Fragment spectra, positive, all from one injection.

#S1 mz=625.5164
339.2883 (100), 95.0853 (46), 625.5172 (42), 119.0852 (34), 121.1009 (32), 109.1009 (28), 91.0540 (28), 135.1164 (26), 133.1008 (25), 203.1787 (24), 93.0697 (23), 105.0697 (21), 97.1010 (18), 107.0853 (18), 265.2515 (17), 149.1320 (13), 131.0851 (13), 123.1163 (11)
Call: C41H69O4+; most likely C41H70O5 as [M+H-H2O]+. No structure assigned. Likely class: Glycerolipids. (p = 0.98). tR 2773 s.
Peak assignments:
- 91.0540 = C7H7+
- 93.0697 = C7H9+
- 95.0853 = C7H11+
- 97.1010 = C7H13+
- 105.0697 = C8H9+
- 107.0853 = C8H11+
- 109.1009 = C8H13+
- 119.0852 = C9H11+
- 121.1009 = C9H13+
- 123.1163 = C9H15+
- 131.0851 = C10H11+
- 133.1008 = C10H13+
- 135.1164 = C10H15+
- 149.1320 = C11H17+
- 203.1787 = C15H23+
- 265.2515 = C18H33O+
- 339.2883 = C21H39O3+
- 625.5172 = C41H69O4+ (precursor)

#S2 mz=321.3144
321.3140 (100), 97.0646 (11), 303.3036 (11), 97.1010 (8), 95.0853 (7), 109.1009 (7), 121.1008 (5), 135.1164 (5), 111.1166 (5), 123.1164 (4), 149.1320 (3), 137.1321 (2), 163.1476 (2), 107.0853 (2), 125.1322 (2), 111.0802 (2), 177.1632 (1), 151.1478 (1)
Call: Composition C22H41O+; not identified further. Likely class: Fatty Acyls. (p = 1.00). tR 2678 s.
Peak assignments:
- 95.0853 = C7H11+
- 97.0646 = C6H9O+
- 97.1010 = C7H13+
- 107.0853 = C8H11+
- 109.1009 = C8H13+
- 111.0802 = C7H11O+
- 111.1166 = C8H15+
- 121.1008 = C9H13+
- 123.1164 = C9H15+ loss of C13H26O
- 125.1322 = C9H17+ loss of C13H24O
- 135.1164 = C10H15+ loss of C12H26O
- 137.1321 = C10H17+ loss of C12H24O
- 149.1320 = C11H17+ loss of C11H24O
- 151.1478 = C11H19+ loss of C11H22O
- 163.1476 = C12H19+ loss of C10H22O
- 177.1632 = C13H21+ loss of C9H20O
- 303.3036 = C22H39+ loss of H2O
- 321.3140 = C22H41O+ (precursor)

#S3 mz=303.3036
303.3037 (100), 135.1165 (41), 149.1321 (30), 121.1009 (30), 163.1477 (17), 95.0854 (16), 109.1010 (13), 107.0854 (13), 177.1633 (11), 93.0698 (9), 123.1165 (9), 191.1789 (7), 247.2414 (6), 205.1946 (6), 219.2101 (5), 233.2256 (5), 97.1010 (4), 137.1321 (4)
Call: Composition C22H39+; not identified further. (p = 1.00). tR 2250 s.
Peak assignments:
- 93.0698 = C7H9+
- 95.0854 = C7H11+
- 97.1010 = C7H13+
- 107.0854 = C8H11+ loss of C14H28
- 109.1010 = C8H13+ loss of C14H26
- 121.1009 = C9H13+ loss of C13H26
- 123.1165 = C9H15+ loss of C13H24
- 135.1165 = C10H15+ loss of C12H24
- 137.1321 = C10H17+ loss of C12H22
- 149.1321 = C11H17+ loss of C11H22
- 163.1477 = C12H19+ loss of C10H20
- 177.1633 = C13H21+ loss of C9H18
- 191.1789 = C14H23+ loss of C8H16
- 205.1946 = C15H25+ loss of C7H14
- 219.2101 = C16H27+ loss of C6H12
- 233.2256 = C17H29+ loss of C5H10
- 247.2414 = C18H31+ loss of C4H8
- 303.3037 = C22H39+ (precursor)
Structure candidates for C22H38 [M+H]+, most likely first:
- CCC=CCC=CCC=CCC=CCCCCCCCCC (in silico): 0.11
- other: 0.89

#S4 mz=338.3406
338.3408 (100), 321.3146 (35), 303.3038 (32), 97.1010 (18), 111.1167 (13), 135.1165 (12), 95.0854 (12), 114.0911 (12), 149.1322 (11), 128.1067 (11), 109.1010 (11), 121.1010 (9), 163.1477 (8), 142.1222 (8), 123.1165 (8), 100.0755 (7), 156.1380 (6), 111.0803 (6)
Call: C22H44NO+; most likely C22H43NO as [M+H]+. No structure assigned. Likely class: Fatty Acyls. (p = 0.97). tR 2223 s.
Peak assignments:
- 95.0854 = C7H11+
- 97.1010 = C7H13+
- 100.0755 = C5H10NO+
- 109.1010 = C8H13+
- 111.0803 = C7H11O+
- 111.1167 = C8H15+
- 114.0911 = C6H12NO+
- 121.1010 = C9H13+
- 123.1165 = C9H15+
- 128.1067 = C7H14NO+
- 135.1165 = C10H15+
- 142.1222 = C8H16NO+ loss of C14H28
- 149.1322 = C11H17+ loss of C11H27NO
- 156.1380 = C9H18NO+ loss of C13H26
- 163.1477 = C12H19+ loss of C10H25NO
- 303.3038 = C22H39+ loss of H2O + NH3
- 321.3146 = C22H41O+ loss of NH3
- 338.3408 = C22H44NO+ (precursor)

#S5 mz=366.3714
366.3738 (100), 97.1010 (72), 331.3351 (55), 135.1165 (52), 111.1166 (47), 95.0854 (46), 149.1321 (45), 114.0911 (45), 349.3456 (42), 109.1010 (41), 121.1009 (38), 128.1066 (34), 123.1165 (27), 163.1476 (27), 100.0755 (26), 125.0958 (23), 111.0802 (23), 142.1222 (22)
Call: C24H48NO+; most likely C24H47NO as [M+H]+. No structure assigned. Likely class: Fatty Acyls. (p = 0.98). tR 2776 s.
Peak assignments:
- 95.0854 = C7H11+
- 97.1010 = C7H13+
- 100.0755 = C5H10NO+
- 109.1010 = C8H13+
- 111.0802 = C7H11O+
- 111.1166 = C8H15+
- 114.0911 = C6H12NO+
- 121.1009 = C9H13+
- 123.1165 = C9H15+
- 125.0958 = C8H13O+
- 128.1066 = C7H14NO+
- 135.1165 = C10H15+
- 142.1222 = C8H16NO+
- 149.1321 = C11H17+
- 163.1476 = C12H19+
- 331.3351 = C24H43+ loss of H2O + NH3
- 349.3456 = C24H45O+ loss of NH3
- 366.3738 = C24H48NO+ (precursor)

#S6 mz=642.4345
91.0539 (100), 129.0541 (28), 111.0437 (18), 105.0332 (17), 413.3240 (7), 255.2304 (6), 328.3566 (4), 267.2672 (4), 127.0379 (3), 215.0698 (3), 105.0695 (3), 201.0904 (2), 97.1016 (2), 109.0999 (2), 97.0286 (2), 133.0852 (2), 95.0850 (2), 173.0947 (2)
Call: C38H60NO7+; most likely C38H56O7 as [M+NH4]+. No structure assigned. (p = 0.95). tR 2583 s.
Peak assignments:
- 91.0539 = C7H7+
- 105.0332 = C7H5O+
- 111.0437 = C6H7O2+
- 129.0541 = C6H9O3+
- 255.2304 = C16H31O2+
- 413.3240 = C24H45O5+
Structure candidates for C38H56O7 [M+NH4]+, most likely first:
- CCCCCCCCCCCCCCCCCC(=O)OCC(O)C1OC(c2ccccc2)OC2COC(c3ccccc3)OC21: 0.07
- CC(C)CCCCCCCCCCCCCCC(=O)OCC(O)C1OC(c2ccccc2)OC2COC(c3ccccc3)OC21: 0.04
- other: 0.89

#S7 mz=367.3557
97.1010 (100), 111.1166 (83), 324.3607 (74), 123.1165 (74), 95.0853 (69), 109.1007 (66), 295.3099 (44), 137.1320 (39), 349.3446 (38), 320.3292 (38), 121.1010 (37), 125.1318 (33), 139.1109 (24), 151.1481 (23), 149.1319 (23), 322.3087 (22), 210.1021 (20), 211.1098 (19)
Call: Composition C24H47O2+; not identified further. (p = 0.99). tR 2358 s.
Peak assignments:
- 95.0853 = C7H11+
- 97.1010 = C7H13+
- 109.1007 = C8H13+
- 111.1166 = C8H15+
- 121.1010 = C9H13+
- 123.1165 = C9H15+
- 125.1318 = C9H17+
- 137.1320 = C10H17+
- 139.1109 = C9H15O+
- 149.1319 = C11H17+
- 151.1481 = C11H19+
- 349.3446 = C24H45O+ loss of H2O

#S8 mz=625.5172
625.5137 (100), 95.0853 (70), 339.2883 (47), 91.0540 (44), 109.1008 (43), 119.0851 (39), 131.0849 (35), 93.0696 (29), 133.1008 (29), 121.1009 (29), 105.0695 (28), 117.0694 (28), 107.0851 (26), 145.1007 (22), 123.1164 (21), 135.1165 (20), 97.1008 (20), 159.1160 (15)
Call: C41H69O4+; most likely C41H70O5 as [M+H-H2O]+. No structure assigned. Likely class: Glycerolipids. (p = 0.98). tR 2712 s.
Peak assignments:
- 91.0540 = C7H7+
- 93.0696 = C7H9+
- 95.0853 = C7H11+
- 97.1008 = C7H13+
- 105.0695 = C8H9+
- 107.0851 = C8H11+
- 109.1008 = C8H13+
- 117.0694 = C9H9+
- 119.0851 = C9H11+
- 121.1009 = C9H13+
- 123.1164 = C9H15+
- 131.0849 = C10H11+
- 133.1008 = C10H13+
- 135.1165 = C10H15+
- 145.1007 = C11H13+
- 159.1160 = C12H15+
- 339.2883 = C21H39O3+
- 625.5137 = C41H69O4+ (precursor)

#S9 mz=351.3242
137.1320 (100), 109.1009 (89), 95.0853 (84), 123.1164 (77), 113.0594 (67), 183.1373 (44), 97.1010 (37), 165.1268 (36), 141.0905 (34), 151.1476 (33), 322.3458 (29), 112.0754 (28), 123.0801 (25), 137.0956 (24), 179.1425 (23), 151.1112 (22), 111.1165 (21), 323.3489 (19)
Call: Composition C23H43O2+; not identified further. (p = 0.98). tR 1992 s.
Peak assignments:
- 95.0853 = C7H11+
- 97.1010 = C7H13+
- 109.1009 = C8H13+
- 111.1165 = C8H15+
- 113.0594 = C6H9O2+
- 123.0801 = C8H11O+
- 123.1164 = C9H15+
- 137.0956 = C9H13O+
- 137.1320 = C10H17+
- 141.0905 = C8H13O2+
- 151.1112 = C10H15O+
- 151.1476 = C11H19+
- 165.1268 = C11H17O+ loss of C12H26O
- 179.1425 = C12H19O+ loss of C11H24O
- 183.1373 = C11H19O2+ loss of C12H24

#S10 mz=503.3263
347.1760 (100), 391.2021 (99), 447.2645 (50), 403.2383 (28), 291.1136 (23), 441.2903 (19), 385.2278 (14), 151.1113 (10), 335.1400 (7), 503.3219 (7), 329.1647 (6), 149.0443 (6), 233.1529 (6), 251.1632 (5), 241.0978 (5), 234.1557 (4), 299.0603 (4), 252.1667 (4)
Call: C30H48O4P+; most likely C30H47O4P as [M+H]+. No structure assigned. Likely class: Benzene and substituted derivatives. (p = 0.94). tR 1990 s.
Peak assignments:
- 151.1113 = C10H15O+
- 241.0978 = C12H18O3P+
- 291.1136 = C16H20O3P+
- 335.1400 = C18H24O4P+ loss of C12H24
- 347.1760 = C20H28O3P+ loss of C10H20O
- 391.2021 = C22H32O4P+ loss of C8H16
- 403.2383 = C24H36O3P+ loss of C6H12O
- 447.2645 = C26H40O4P+ loss of C4H8
- 503.3219 = C30H48O4P+ (precursor)
Structure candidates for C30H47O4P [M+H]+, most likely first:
- bis(2,4-ditert-butylphenyl) 2-hydroxyethyl phosphite, CC(C)(C)c1ccc(OP(OCCO)Oc2ccc(C(C)(C)C)cc2C(C)(C)C)c(C(C)(C)C)c1: 0.29
- other: 0.71

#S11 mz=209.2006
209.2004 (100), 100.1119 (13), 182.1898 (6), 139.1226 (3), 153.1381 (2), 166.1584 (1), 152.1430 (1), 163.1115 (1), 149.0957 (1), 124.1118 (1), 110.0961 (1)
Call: C13H25N2+; most likely C13H24N2 as [M+H]+. No structure assigned. (p = 0.82). tR 2645 s.
Peak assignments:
- 100.1119 = C6H14N+ loss of C7H11N
- 124.1118 = C8H14N+ loss of C5H11N
- 139.1226 = C8H15N2+ loss of C5H10
- 152.1430 = C10H18N+ loss of C3H7N
- 153.1381 = C9H17N2+ loss of C4H8
- 166.1584 = C11H20N+ loss of C2H5N
- 182.1898 = C12H24N+ loss of HCN
- 209.2004 = C13H25N2+ (precursor)

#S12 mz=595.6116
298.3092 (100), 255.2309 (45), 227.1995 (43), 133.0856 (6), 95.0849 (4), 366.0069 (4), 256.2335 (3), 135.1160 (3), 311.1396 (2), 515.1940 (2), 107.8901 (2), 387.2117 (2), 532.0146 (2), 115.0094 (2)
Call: Composition C38H79N2O2+; not identified further. (p = 0.98). tR 2082 s.
Peak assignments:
- 95.0849 = C7H11+
- 227.1995 = C14H27O2+
- 255.2309 = C16H31O2+
- 298.3092 = C19H40NO+

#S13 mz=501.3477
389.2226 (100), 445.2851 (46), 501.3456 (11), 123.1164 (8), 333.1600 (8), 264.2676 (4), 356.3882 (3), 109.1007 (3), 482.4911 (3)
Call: C31H50O3P+; most likely C31H49O3P as [M+H]+. No structure assigned. Likely class: Benzene and substituted derivatives. (p = 0.96). tR 2636 s.
Peak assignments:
- 123.1164 = C9H15+
- 333.1600 = C19H26O3P+ loss of C12H24
- 389.2226 = C23H34O3P+ loss of C8H16
- 445.2851 = C27H42O3P+ loss of C4H8
- 501.3456 = C31H50O3P+ (precursor)

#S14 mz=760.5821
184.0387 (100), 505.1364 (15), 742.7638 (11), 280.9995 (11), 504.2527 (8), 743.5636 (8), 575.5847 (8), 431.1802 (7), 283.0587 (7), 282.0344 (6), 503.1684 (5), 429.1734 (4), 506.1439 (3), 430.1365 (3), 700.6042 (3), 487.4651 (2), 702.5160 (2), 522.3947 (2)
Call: Composition C42H83NO8P+; not identified further. Likely class: Glycerophospholipids. (p = 0.92). tR 2350 s.
Peak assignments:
- 184.0387 = C11H6NO2+

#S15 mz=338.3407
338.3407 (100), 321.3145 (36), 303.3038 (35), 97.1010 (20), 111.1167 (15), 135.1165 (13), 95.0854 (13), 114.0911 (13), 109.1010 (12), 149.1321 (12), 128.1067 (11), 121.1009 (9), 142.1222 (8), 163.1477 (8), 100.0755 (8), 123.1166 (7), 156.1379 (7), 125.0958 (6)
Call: C22H44NO+; most likely C22H43NO as [M+H]+. No structure assigned. Likely class: Fatty Acyls. (p = 0.97). tR 2288 s.
Peak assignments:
- 95.0854 = C7H11+
- 97.1010 = C7H13+
- 100.0755 = C5H10NO+
- 109.1010 = C8H13+
- 111.1167 = C8H15+
- 114.0911 = C6H12NO+
- 121.1009 = C9H13+
- 123.1166 = C9H15+
- 125.0958 = C8H13O+
- 128.1067 = C7H14NO+
- 135.1165 = C10H15+
- 142.1222 = C8H16NO+ loss of C14H28
- 149.1321 = C11H17+ loss of C11H27NO
- 156.1379 = C9H18NO+ loss of C13H26
- 163.1477 = C12H19+ loss of C10H25NO
- 303.3038 = C22H39+ loss of H2O + NH3
- 321.3145 = C22H41O+ loss of NH3
- 338.3407 = C22H44NO+ (precursor)

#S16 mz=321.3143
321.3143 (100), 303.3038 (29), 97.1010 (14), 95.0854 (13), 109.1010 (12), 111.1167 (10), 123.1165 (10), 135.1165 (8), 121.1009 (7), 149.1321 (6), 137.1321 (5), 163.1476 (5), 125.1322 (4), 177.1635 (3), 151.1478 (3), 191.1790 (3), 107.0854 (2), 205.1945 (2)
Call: Composition C22H41O+; not identified further. Likely class: Fatty Acyls. (p = 1.00). tR 2508 s.
Peak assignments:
- 95.0854 = C7H11+
- 97.1010 = C7H13+
- 107.0854 = C8H11+
- 109.1010 = C8H13+
- 111.1167 = C8H15+
- 121.1009 = C9H13+
- 123.1165 = C9H15+ loss of C13H26O
- 125.1322 = C9H17+ loss of C13H24O
- 135.1165 = C10H15+ loss of C12H26O
- 137.1321 = C10H17+ loss of C12H24O
- 149.1321 = C11H17+ loss of C11H24O
- 151.1478 = C11H19+ loss of C11H22O
- 163.1476 = C12H19+ loss of C10H22O
- 177.1635 = C13H21+ loss of C9H20O
- 191.1790 = C14H23+ loss of C8H18O
- 205.1945 = C15H25+ loss of C7H16O
- 303.3038 = C22H39+ loss of H2O
- 321.3143 = C22H41O+ (precursor)

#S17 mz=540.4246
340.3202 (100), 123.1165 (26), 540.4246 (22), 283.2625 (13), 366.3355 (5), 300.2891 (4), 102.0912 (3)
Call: C31H58NO6+; most likely C31H57NO6 as [M+H]+. No structure assigned. Likely class: Fatty Acyls. (p = 0.92). tR 1997 s.
Peak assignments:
- 123.1165 = C9H15+
- 283.2625 = C18H35O2+
- 340.3202 = C21H42NO2+
- 366.3355 = C23H44NO2+ loss of C8H14O4
- 540.4246 = C31H58NO6+ (precursor)
Structure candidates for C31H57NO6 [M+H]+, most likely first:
- CCCCCCCCCCCCCCCC(=O)OCCN1C(C)(C)CC(OC(=O)CCC(=O)O)CC1(C)C (in silico): 0.22
- other: 0.78

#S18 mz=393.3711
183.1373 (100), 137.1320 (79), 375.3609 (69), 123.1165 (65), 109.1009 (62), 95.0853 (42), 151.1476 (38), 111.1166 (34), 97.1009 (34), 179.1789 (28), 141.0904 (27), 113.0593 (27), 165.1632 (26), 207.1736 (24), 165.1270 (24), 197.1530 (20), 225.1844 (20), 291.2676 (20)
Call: Ion formula probably C26H49O2+. (p = 0.82). tR 2610 s.
Peak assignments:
- 95.0853 = C7H11+
- 97.1009 = C7H13+
- 109.1009 = C8H13+
- 111.1166 = C8H15+
- 113.0593 = C6H9O2+
- 123.1165 = C9H15+
- 137.1320 = C10H17+
- 141.0904 = C8H13O2+
- 151.1476 = C11H19+
- 165.1270 = C11H17O+
- 165.1632 = C12H21+
- 179.1789 = C13H23+
- 183.1373 = C11H19O2+
- 197.1530 = C12H21O2+ loss of C14H28
- 207.1736 = C14H23O+ loss of C12H26O
- 225.1844 = C14H25O2+ loss of C12H24
- 291.2676 = C20H35O+ loss of C6H14O
- 375.3609 = C26H47O+ loss of H2O

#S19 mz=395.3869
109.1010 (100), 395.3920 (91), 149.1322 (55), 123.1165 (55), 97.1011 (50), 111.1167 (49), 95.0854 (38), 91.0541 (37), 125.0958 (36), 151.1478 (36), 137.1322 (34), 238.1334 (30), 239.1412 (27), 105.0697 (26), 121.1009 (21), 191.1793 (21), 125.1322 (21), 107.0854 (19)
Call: Composition C26H51O2+; not identified further. (p = 0.96). tR 2617 s.
Peak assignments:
- 91.0541 = C7H7+
- 95.0854 = C7H11+
- 97.1011 = C7H13+
- 105.0697 = C8H9+
- 107.0854 = C8H11+
- 109.1010 = C8H13+
- 111.1167 = C8H15+
- 121.1009 = C9H13+
- 123.1165 = C9H15+
- 125.0958 = C8H13O+
- 125.1322 = C9H17+
- 137.1322 = C10H17+
- 149.1322 = C11H17+
- 151.1478 = C11H19+
- 191.1793 = C14H23+
- 395.3920 = C26H51O2+ (precursor)

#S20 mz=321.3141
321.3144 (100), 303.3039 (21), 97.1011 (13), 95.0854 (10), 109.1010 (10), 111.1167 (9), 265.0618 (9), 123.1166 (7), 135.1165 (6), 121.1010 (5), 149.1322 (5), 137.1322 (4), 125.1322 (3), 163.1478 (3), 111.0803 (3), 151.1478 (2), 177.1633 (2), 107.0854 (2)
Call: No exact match. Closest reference: Lactobacillic acid, CCCCCCC1CC1CCCCCCCCCC(=O)O ([M+H-H2O]+ 279.2682), shifted by +42.0470 (+C3H6). Ion formula C22H41O+. tR 2241 s.
Peak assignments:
- 95.0854 = C7H11+
- 97.1011 = C7H13+
- 107.0854 = C8H11+
- 109.1010 = C8H13+
- 111.0803 = C7H11O+
- 111.1167 = C8H15+
- 121.1010 = C9H13+
- 123.1166 = C9H15+ loss of C13H26O
- 125.1322 = C9H17+ loss of C13H24O
- 135.1165 = C10H15+ loss of C12H26O
- 137.1322 = C10H17+ loss of C12H24O
- 149.1322 = C11H17+ loss of C11H24O
- 151.1478 = C11H19+ loss of C11H22O
- 163.1478 = C12H19+ loss of C10H22O
- 177.1633 = C13H21+ loss of C9H20O
- 303.3039 = C22H39+ loss of H2O
- 321.3144 = C22H41O+ (precursor)

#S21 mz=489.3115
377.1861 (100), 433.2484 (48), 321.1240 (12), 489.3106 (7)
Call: C29H46O4P+; most likely C29H45O4P as [M+H]+. No structure assigned. (p = 0.92). tR 2232 s.
Peak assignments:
- 321.1240 = C17H22O4P+ loss of C12H24
- 377.1861 = C21H30O4P+ loss of C8H16
- 433.2484 = C25H38O4P+ loss of C4H8
- 489.3106 = C29H46O4P+ (precursor)
Structure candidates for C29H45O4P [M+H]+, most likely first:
- bis(2,4-ditert-butylphenyl) methyl phosphate, COP(=O)(Oc1ccc(C(C)(C)C)cc1C(C)(C)C)Oc1ccc(C(C)(C)C)cc1C(C)(C)C: 0.24
- other: 0.76

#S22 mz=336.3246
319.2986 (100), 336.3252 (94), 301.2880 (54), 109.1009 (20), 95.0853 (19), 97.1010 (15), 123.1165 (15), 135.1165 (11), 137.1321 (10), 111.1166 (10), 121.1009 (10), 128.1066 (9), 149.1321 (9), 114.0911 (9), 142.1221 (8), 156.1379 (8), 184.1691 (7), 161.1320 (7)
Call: Composition C22H42NO+; not identified further. (p = 0.99). tR 1896 s.
Peak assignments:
- 95.0853 = C7H11+
- 97.1010 = C7H13+
- 109.1009 = C8H13+
- 111.1166 = C8H15+
- 114.0911 = C6H12NO+
- 121.1009 = C9H13+
- 123.1165 = C9H15+
- 128.1066 = C7H14NO+
- 135.1165 = C10H15+
- 137.1321 = C10H17+ loss of C12H25NO
- 142.1221 = C8H16NO+ loss of C14H26
- 149.1321 = C11H17+ loss of C11H25NO
- 156.1379 = C9H18NO+ loss of C13H24
- 161.1320 = C12H17+ loss of C10H25NO
- 184.1691 = C11H22NO+ loss of C11H20
- 301.2880 = C22H37+ loss of H2O + NH3
- 319.2986 = C22H39O+ loss of NH3
- 336.3252 = C22H42NO+ (precursor)

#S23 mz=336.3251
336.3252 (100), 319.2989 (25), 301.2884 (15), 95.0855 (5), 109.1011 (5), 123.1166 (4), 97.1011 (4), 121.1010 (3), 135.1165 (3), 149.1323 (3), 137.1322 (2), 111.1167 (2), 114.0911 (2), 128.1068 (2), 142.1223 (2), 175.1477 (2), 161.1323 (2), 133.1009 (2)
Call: Composition C22H42NO+; not identified further. (p = 0.98). tR 1965 s.
Peak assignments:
- 95.0855 = C7H11+
- 97.1011 = C7H13+
- 109.1011 = C8H13+
- 111.1167 = C8H15+
- 114.0911 = C6H12NO+
- 121.1010 = C9H13+
- 123.1166 = C9H15+
- 128.1068 = C7H14NO+
- 133.1009 = C10H13+
- 135.1165 = C10H15+
- 137.1322 = C10H17+ loss of C12H25NO
- 142.1223 = C8H16NO+ loss of C14H26
- 149.1323 = C11H17+ loss of C11H25NO
- 161.1323 = C12H17+ loss of C10H25NO
- 175.1477 = C13H19+ loss of C9H23NO
- 301.2884 = C22H37+ loss of H2O + NH3
- 319.2989 = C22H39O+ loss of NH3
- 336.3252 = C22H42NO+ (precursor)

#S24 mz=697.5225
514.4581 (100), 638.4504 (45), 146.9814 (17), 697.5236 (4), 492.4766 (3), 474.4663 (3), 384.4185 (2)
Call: [M+Na]+ of SM 32:1;O2, C37H75N2O6P. (p = 0.97). tR 2704 s.
Peak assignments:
- 146.9814 = C2H5NaO4P+
- 514.4581 = C32H61NNaO2+ loss of C5H14NO4P
- 638.4504 = C34H66NNaO6P+ loss of C3H9N
- 697.5236 = C37H75N2NaO6P+ (precursor)

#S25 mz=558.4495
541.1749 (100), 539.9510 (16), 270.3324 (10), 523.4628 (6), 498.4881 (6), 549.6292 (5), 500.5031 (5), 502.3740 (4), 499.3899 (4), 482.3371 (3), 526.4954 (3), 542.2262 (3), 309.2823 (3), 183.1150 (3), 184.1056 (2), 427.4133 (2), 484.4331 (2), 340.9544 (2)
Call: Unknown. tR 1892 s.

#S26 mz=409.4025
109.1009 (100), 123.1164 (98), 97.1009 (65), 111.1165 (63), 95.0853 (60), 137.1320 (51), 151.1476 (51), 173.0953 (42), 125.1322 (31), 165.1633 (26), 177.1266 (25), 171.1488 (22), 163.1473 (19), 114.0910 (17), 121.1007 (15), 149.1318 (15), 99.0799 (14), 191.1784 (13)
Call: C27H53O2+; most likely C27H52O2 as [M+H]+. No structure assigned. (p = 0.93). tR 2171 s.
Peak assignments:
- 95.0853 = C7H11+
- 97.1009 = C7H13+
- 99.0799 = C6H11O+
- 109.1009 = C8H13+
- 111.1165 = C8H15+
- 121.1007 = C9H13+
- 123.1164 = C9H15+
- 125.1322 = C9H17+
- 137.1320 = C10H17+
- 149.1318 = C11H17+
- 151.1476 = C11H19+
- 163.1473 = C12H19+
- 165.1633 = C12H21+
- 191.1784 = C14H23+

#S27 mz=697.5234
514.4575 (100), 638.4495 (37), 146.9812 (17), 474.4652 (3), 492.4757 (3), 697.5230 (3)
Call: [M+Na]+ of SM 32:1;O2, C37H75N2O6P. (p = 0.97). tR 2643 s.
Peak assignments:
- 146.9812 = C2H5NaO4P+
- 514.4575 = C32H61NNaO2+ loss of C5H14NO4P
- 638.4495 = C34H66NNaO6P+ loss of C3H9N
- 697.5230 = C37H75N2NaO6P+ (precursor)

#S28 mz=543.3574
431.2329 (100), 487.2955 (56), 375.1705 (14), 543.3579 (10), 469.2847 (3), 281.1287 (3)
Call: C33H52O4P+; most likely C33H51O4P as [M+H]+. No structure assigned. (p = 0.91). tR 2251 s.
Peak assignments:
- 375.1705 = C21H28O4P+ loss of C12H24
- 431.2329 = C25H36O4P+ loss of C8H16
- 487.2955 = C29H44O4P+ loss of C4H8
- 543.3579 = C33H52O4P+ (precursor)

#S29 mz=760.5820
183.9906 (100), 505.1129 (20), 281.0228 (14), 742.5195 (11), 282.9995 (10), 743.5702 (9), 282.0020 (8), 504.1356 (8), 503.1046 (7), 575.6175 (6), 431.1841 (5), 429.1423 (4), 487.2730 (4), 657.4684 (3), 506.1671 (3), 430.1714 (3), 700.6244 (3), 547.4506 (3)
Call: Composition C42H83NO8P+; not identified further. Likely class: Glycerophospholipids. (p = 0.95). tR 2284 s.
Peak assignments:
- 183.9906 = C7H5O4P+•

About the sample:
Organism or sample type: Homo sapiens
Mass spectrometer: LTQ Orbitrap Velos
Time: 0 h
Treatment: icMERS-CoV infection
Method: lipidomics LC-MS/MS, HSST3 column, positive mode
Material: primary lung fibroblasts
Study: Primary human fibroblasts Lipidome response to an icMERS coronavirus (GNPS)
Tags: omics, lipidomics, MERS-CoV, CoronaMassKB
